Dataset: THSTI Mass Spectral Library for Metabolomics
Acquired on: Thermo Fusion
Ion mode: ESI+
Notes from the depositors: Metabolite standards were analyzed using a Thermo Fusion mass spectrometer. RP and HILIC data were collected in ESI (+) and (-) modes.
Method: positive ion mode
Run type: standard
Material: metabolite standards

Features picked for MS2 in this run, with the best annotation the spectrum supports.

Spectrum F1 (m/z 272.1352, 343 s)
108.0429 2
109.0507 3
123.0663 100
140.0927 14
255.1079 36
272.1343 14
C10H18N5O4+; most likely C10H17N5O4 as [M+H]+. No structure assigned. Likely class: Purine nucleosides.
Peaks: m/z 272.1343 C10H18N5O4+ (precursor); m/z 140.0927 C5H10N5+ (loss of C5H8O4); m/z 123.0663 C5H7N4+ (loss of C5H11NO4)

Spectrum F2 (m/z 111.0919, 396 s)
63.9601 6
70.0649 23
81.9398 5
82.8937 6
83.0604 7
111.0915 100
The ion is C6H11N2+.
Peaks: m/z 111.0915 C6H11N2+ (precursor); m/z 83.0604 C4H7N2+ (loss of C2H4); m/z 70.0649 C4H8N+ (loss of C2H3N)

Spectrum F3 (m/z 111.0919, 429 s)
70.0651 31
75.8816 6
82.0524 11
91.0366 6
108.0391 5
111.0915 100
The ion is C6H11N2+.
Peaks: m/z 111.0915 C6H11N2+ (precursor); m/z 70.0651 C4H8N+ (loss of C2H3N)

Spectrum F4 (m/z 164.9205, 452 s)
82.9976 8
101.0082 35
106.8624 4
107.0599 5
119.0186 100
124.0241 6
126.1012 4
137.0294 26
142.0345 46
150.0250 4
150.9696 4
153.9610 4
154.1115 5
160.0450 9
No annotation.

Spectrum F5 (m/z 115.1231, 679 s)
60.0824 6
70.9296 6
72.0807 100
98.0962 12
C6H15N2+; most likely C6H14N2 as [M+H]+. No structure assigned.
Peaks: m/z 98.0962 C6H12N+ (loss of NH3); m/z 72.0807 C4H10N+ (loss of C2H5N)

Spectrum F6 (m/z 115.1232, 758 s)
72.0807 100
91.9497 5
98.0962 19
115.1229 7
C6H15N2+; most likely C6H14N2 as [M+H]+. No structure assigned.
Peaks: m/z 115.1229 C6H15N2+ (precursor); m/z 98.0962 C6H12N+ (loss of NH3); m/z 72.0807 C4H10N+ (loss of C2H5N)

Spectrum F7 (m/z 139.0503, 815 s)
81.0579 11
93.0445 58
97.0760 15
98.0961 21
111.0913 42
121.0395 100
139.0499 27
C6H7N2O2+; most likely C6H6N2O2 as [M+H]+. No structure assigned.
Chance of each structure for C6H6N2O2 [M+H]+: Urocanic acid, O=C(O)C=Cc1cnc[nH]1 (0.36); 2-aminonicotinic acid, Nc1ncccc1C(=O)O (0.05); something else (0.59)
Peaks: m/z 139.0499 C6H7N2O2+ (precursor); m/z 121.0395 C6H5N2O+ (loss of H2O); m/z 93.0445 C5H5N2+ (loss of CH2O2)

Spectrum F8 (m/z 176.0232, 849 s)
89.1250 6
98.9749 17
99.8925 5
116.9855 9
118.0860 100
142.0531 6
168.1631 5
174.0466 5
Not annotated.

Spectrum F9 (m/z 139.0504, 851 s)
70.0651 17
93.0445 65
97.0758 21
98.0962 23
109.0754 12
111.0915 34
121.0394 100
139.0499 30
C6H7N2O2+; most likely C6H6N2O2 as [M+H]+. No structure assigned.
Chance of each structure for C6H6N2O2 [M+H]+: Urocanic acid, O=C(O)C=Cc1cnc[nH]1 (0.36); 2-aminonicotinic acid, Nc1ncccc1C(=O)O (0.05); something else (0.59)
Peaks: m/z 139.0499 C6H7N2O2+ (precursor); m/z 121.0394 C6H5N2O+ (loss of H2O); m/z 93.0445 C5H5N2+ (loss of CH2O2)
